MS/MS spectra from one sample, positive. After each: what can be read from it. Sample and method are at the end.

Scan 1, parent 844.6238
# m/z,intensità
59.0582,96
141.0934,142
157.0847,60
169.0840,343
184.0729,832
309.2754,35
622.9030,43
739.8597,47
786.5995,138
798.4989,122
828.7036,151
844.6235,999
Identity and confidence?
Lipid: PC O-42:8 (C50H86NO7P, [M+H]+). Sum composition; the individual chains are not resolved. tR 3.2 min.
Assigned peaks: 844.6235 precursor | 184.0729 C5H15NO4P+ | 157.0847 C8H13O3+

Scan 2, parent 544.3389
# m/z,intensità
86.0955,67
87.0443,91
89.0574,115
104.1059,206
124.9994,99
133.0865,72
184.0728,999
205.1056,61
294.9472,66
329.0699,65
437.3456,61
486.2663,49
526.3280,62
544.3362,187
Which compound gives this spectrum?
[M+H]+ of LPC 20:4, C28H50NO7P (rule-based lipid annotation). The chain is known only by its carbons and double bonds. tR 3.4 min.
Assigned peaks: 544.3362 precursor | 526.3280 C28H49NO6P+ (loss of H2O) | 184.0728 C5H15NO4P+ | 124.9994 C2H6O4P+ | 104.1059 C5H14NO+ | 87.0443 C4H7O2+ | 86.0955 C5H12N+

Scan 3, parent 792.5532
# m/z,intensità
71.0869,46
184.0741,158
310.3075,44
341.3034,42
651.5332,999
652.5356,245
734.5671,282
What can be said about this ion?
Ion formula C45H79NO8P+; adduct and structure open. Estimated probability 0.99. tR 4.1 min.
Assigned peaks: 651.5332 C43H71O4+ (loss of C2H8NO4P) | 341.3034 C21H41O3+

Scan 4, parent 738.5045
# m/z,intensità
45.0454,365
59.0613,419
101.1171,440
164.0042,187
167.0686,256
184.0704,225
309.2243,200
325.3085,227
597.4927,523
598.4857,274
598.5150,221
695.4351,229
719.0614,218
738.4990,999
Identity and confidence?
The ion is best explained as C41H73NO8P+. tR 4.3 min.
Assigned peaks: 738.4990 precursor | 325.3085 C21H41O2+

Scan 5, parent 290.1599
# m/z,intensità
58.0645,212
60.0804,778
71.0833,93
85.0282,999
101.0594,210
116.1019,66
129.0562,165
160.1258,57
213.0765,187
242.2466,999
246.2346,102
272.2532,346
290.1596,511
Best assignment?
acylcarnitine; CAR 6:1;O2; C13H23NO6; [M+H]+. Only the carbons, unsaturation and extra oxygens of the chain are known. tR 9.5 min.
Assigned peaks: 290.1596 precursor | 213.0765 C10H13O5+ (loss of C3H11NO) | 129.0562 C9H7N+• | 101.0594 C5H9O2+ (loss of C8H15NO4) | 85.0282 C4H5O2+ | 60.0804 C3H10N+ | 58.0645 C3H8N+

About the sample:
Source: Homo sapiens
Mass spectrometer: 6545 Q-TOF LC/MS
Dose: 2 uL injection
Data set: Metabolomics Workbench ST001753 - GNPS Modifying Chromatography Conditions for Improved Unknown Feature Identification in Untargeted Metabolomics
Keywords: GNPS
